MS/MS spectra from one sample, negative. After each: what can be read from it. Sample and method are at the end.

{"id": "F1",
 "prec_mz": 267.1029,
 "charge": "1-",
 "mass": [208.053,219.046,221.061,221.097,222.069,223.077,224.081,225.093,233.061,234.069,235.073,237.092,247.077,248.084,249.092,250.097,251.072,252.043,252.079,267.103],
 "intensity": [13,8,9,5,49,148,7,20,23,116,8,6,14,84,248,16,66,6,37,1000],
 "ion": ["","","","","C15H10O2-•","C15H11O2-","","C15H13O2-","C16H9O2-","C16H10O2-•","","","","C17H12O2-•","C17H13O2-","","C16H11O3-","","C16H12O3-•","C17H15O3- (precursor)"]}
Ion formula C17H15O3-; adduct and structure open. CE 27.5.

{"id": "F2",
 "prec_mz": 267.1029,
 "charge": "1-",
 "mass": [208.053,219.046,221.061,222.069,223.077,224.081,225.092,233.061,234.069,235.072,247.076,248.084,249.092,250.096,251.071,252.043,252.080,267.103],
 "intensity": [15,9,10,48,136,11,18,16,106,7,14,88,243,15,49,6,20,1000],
 "ion": ["","","C15H9O2-","C15H10O2-•","C15H11O2-","","C15H13O2-","C16H9O2-","C16H10O2-•","","","C17H12O2-•","C17H13O2-","","C16H11O3-","","","C17H15O3- (precursor)"]}
Ion formula C17H15O3-; adduct and structure open. CE 27.5.

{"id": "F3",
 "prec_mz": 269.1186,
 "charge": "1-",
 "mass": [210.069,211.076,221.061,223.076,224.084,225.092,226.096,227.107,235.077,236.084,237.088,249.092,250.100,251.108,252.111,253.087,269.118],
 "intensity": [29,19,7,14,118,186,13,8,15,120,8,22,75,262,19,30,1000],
 "ion": ["C14H10O2-•","C14H11O2-","","C15H11O2-","C15H12O2-•","C15H13O2-","","","C16H11O2-","C16H12O2-•","","","C17H14O2-•","C17H15O2-","","C16H13O3-","C17H17O3- (precursor)"]}
Ion formula C17H17O3-; adduct and structure open. Likely class: Phenanthrenes and derivatives. CE 27.5.

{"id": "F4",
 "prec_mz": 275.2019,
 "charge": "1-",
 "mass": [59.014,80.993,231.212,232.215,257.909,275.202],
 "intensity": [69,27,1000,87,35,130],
 "ion": ["C2H3O2-","","C17H27-","","","C18H27O2- (precursor)"]}
Ion formula C18H27O2-; adduct and structure open. Likely class: Fatty Acyls. CE 27.5.

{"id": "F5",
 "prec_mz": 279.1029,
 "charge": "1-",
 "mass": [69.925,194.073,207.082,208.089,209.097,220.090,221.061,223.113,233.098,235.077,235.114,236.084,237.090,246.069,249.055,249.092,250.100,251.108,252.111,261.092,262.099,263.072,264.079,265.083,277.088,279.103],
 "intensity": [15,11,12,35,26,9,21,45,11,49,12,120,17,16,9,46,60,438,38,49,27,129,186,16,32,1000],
 "ion": ["","","","","C15H13O-","","C15H9O2-","C16H15O-","","C16H11O2-","","C16H12O2-•","","","","C17H13O2-","C17H14O2-•","C17H15O2-","","C18H13O2-","","C17H11O3-","C17H12O3-•","","","C18H15O3- (precursor)"]}
Ion formula C18H15O3-; adduct and structure open. CE 27.5.

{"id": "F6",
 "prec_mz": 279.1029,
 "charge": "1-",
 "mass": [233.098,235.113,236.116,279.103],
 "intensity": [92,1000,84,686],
 "ion": ["C17H13O-","C17H15O-","","C18H15O3- (precursor)"]}
Ion formula C18H15O3-; adduct and structure open. CE 27.5.

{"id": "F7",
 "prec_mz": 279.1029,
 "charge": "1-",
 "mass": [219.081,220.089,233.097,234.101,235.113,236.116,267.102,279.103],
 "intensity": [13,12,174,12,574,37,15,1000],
 "ion": ["","","C17H13O-","","C17H15O-","","","C18H15O3- (precursor)"]}
Ion formula C18H15O3-; adduct and structure open. CE 27.5.

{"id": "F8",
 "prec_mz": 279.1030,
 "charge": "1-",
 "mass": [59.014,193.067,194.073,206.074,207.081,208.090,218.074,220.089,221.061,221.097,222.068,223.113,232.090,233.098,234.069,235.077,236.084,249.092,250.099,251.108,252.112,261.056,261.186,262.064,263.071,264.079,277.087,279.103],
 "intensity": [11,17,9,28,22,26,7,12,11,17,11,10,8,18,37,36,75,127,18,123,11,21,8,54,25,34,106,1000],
 "ion": ["C2H3O2-","C14H9O-","","C15H10O-•","C15H11O-","C15H12O-•","","","C15H9O2-","","","C16H15O-","","C17H13O-","C16H10O2-•","C16H11O2-","C16H12O2-•","C17H13O2-","","C17H15O2-","","","","","C17H11O3-","C17H12O3-•","","C18H15O3- (precursor)"]}
Ion formula C18H15O3-; adduct and structure open. CE 27.5.

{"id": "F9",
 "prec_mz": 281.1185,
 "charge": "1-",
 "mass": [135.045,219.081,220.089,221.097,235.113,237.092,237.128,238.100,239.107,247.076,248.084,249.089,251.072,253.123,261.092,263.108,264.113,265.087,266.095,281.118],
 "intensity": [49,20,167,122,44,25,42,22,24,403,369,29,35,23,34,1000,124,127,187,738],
 "ion": ["C8H7O2-","","C16H12O-•","C16H13O-","C17H15O-","","C17H17O-","","","C17H11O2-","C17H12O2-•","","","","","C18H15O2-","","C17H13O3-","C17H14O3-•","C18H17O3- (precursor)"]}
Ion formula C18H17O3-; adduct and structure open. CE 27.5.

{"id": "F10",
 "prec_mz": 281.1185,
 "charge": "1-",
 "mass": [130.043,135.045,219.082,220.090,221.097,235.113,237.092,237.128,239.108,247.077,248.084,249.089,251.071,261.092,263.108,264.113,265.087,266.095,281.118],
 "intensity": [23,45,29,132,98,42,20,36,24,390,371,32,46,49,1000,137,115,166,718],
 "ion": ["","C8H7O2-","","C16H12O-•","C16H13O-","C17H15O-","","","","C17H11O2-","C17H12O2-•","","C16H11O3-","","C18H15O2-","","C17H13O3-","C17H14O3-•","C18H17O3- (precursor)"]}
Ion formula C18H17O3-; adduct and structure open. CE 27.5.

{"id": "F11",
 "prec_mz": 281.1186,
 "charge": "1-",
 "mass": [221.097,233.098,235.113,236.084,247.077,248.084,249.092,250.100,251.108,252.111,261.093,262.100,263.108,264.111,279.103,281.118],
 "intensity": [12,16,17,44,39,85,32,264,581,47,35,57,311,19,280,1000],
 "ion": ["","","","","C17H11O2-","C17H12O2-•","","C17H14O2-•","C17H15O2-","","","","C18H15O2-","","","C18H17O3- (precursor)"]}
Ion formula C18H17O3-; adduct and structure open. CE 27.5.

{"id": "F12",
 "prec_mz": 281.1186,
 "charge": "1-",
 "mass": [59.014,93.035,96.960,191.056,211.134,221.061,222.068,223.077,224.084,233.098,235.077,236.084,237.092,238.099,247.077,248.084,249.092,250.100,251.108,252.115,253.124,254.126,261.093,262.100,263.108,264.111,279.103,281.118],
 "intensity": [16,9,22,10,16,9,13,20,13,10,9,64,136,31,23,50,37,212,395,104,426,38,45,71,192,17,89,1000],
 "ion": ["","","","","","","","C15H11O2-","","","","C16H12O2-•","C16H13O2-","","C17H11O2-","C17H12O2-•","C17H13O2-","C17H14O2-•","C17H15O2-","","C17H17O2-","","","C18H14O2-•","C18H15O2-","","","C18H17O3- (precursor)"]}
Ion formula C18H17O3-; adduct and structure open. CE 27.5.

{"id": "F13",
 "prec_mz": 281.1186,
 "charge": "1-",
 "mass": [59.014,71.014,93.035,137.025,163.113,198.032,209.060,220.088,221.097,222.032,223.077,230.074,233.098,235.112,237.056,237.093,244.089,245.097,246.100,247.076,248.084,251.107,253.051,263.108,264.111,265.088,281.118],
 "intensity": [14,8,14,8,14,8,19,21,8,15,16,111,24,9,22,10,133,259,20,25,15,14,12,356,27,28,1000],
 "ion": ["","","","","","","","","","","C15H11O2-","C17H10O-•","C17H13O-","","C15H9O3-","","C18H12O-•","C18H13O-","","","","","","C18H15O2-","","C17H13O3-","C18H17O3- (precursor)"]}
Ion formula C18H17O3-; adduct and structure open. CE 27.5.

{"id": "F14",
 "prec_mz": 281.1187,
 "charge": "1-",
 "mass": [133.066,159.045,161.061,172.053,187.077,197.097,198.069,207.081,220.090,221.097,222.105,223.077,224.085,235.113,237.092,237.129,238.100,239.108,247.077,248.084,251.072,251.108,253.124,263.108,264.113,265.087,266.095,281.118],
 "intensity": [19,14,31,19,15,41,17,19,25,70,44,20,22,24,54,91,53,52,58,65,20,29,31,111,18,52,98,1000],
 "ion": ["C9H9O-","C10H7O2-","C10H9O2-","C11H8O2-•","C12H11O2-","C14H13O-","C13H10O2-•","C15H11O-","C16H12O-•","C16H13O-","C16H14O-•","C15H11O2-","C15H12O2-•","C17H15O-","C16H13O2-","C17H17O-","C16H14O2-•","C16H15O2-","C17H11O2-","C17H12O2-•","C16H11O3-","C17H15O2-","C17H17O2-","C18H15O2-","","C17H13O3-","C17H14O3-•","C18H17O3- (precursor)"]}
Ion formula C18H17O3-; adduct and structure open. CE 27.5.

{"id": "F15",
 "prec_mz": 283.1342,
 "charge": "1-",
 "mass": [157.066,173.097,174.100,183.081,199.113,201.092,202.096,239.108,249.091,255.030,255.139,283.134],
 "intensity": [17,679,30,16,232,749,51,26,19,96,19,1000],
 "ion": ["","C12H13O-","","","C14H15O-","C13H13O2-","","","","","","C18H19O3- (precursor)"]}
Ion formula C18H19O3-; adduct and structure open. CE 27.5.

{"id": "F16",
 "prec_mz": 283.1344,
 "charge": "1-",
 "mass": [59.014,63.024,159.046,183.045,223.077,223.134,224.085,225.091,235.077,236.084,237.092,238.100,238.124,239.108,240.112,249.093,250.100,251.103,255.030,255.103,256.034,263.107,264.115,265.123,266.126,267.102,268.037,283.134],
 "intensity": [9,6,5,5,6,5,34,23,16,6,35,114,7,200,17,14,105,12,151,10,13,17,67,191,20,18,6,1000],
 "ion": ["C2H3O2-","","","","","","C15H12O2-•","","C16H11O2-","","C16H13O2-","C16H14O2-•","","C16H15O2-","","C17H13O2-","C17H14O2-•","","","C16H15O3-","","","C18H16O2-•","C18H17O2-","","","","C18H19O3- (precursor)"]}
Ion formula C18H19O3-; adduct and structure open. CE 27.5.

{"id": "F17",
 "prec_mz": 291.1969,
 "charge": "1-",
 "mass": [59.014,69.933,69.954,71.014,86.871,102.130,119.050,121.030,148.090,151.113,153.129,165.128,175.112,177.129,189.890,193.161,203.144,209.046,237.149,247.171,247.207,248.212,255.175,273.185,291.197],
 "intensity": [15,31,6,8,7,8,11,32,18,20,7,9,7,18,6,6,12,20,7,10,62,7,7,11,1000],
 "ion": ["C2H3O2-","","","C3H3O2-","","","C8H7O-","C7H5O2-","C10H12O-•","C10H15O-","C10H17O-","","","C12H17O-","","C13H21O-","C14H19O-","","C14H21O3-","C16H23O2-","C17H27O-","","C18H23O-","","C18H27O3- (precursor)"]}
C18H27O3-; most likely C18H28O3 as [M-H]-. No structure assigned. CE 27.5.

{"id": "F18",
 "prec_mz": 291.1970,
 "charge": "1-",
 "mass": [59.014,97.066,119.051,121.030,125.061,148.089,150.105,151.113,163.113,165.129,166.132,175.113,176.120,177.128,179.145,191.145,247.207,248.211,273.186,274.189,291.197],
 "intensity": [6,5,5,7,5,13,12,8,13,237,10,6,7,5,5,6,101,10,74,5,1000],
 "ion": ["","","","","","","","","C11H15O-","C11H17O-","","","","","","","C17H27O-","","C18H25O2-","","C18H27O3- (precursor)"]}
C18H27O3-; most likely C18H28O3 as [M-H]-. No structure assigned. Likely class: Fatty Acyls. CE 27.5.
Ranked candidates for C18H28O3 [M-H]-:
- 0.28 8-[3-oxo-2-[(E)-pent-2-enyl]cyclopenten-1-yl]octanoic acid, CCC=CCC1=C(CCCCCCCC(=O)O)CCC1=O
- 0.12 10-OPDA, CCC=CCC1C=CC(=O)C1CCCCCCCC(=O)O
- 0.04 CCCCC=CC1CCC(=O)C1CC=CCCCC(=O)O
- 0.56 other

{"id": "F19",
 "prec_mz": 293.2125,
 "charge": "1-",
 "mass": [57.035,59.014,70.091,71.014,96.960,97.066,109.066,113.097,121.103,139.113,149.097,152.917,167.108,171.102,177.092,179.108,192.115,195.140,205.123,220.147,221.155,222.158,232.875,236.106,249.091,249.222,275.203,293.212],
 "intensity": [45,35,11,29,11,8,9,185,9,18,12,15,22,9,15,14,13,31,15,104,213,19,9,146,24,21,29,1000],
 "ion": ["C3H5O-","C2H3O2-","","C3H3O2-","","","C7H9O-","C7H13O-","C9H13-","C9H15O-","C10H13O-","","C10H15O2-","","C11H13O2-","C11H15O2-","","C12H19O2-","C13H17O2-","C14H20O2-•","C14H21O2-","","","","","C17H29O-","C18H27O2-","C18H29O3- (precursor)"]}
Ion formula C18H29O3-; adduct and structure open. CE 27.5.

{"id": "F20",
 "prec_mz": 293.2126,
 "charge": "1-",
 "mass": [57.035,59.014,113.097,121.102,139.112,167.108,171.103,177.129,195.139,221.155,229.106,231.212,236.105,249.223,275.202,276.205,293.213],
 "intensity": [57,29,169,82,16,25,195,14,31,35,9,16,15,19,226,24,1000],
 "ion": ["C3H5O-","C2H3O2-","C7H13O-","C9H13-","C9H15O-","C10H15O2-","C9H15O3-","C12H17O-","C12H19O2-","C14H21O2-","","C17H27-","","C17H29O-","C18H27O2-","","C18H29O3- (precursor)"]}
Ion formula C18H29O3-; adduct and structure open. CE 27.5.

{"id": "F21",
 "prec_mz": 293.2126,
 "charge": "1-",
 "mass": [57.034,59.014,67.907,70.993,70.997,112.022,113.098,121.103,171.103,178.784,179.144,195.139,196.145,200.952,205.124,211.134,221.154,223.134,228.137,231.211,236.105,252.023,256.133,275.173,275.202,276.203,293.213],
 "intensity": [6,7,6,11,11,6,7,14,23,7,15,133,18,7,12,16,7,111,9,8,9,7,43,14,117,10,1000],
 "ion": ["C3H5O-","C2H3O2-","","","","","C7H13O-","C9H13-","C9H15O3-","","C12H19O-","C12H19O2-","","","C13H17O2-","C12H19O3-","C14H21O2-","C13H19O3-","","","","","","","C18H27O2-","","C18H29O3- (precursor)"]}
Ion formula C18H29O3-; adduct and structure open. Likely class: Fatty Acyls. CE 27.5.

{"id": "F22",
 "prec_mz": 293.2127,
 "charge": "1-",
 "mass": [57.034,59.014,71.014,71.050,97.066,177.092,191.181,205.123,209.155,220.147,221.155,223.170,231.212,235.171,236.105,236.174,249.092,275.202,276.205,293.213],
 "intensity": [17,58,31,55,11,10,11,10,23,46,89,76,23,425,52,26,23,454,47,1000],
 "ion": ["","C2H3O2-","C3H3O2-","C4H7O-","","","","","C13H21O2-","C14H20O2-•","C14H21O2-","C14H23O2-","C17H27-","C15H23O2-","","","","C18H27O2-","","C18H29O3- (precursor)"]}
Ion formula C18H29O3-; adduct and structure open. Likely class: Fatty Acyls. CE 27.5.

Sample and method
Source given for the study: Juncus setchuensis
MS platform: Q Exactive
Data set: Reference metabolome of Juncus setchuensis, several tissues, redundant spectra removed
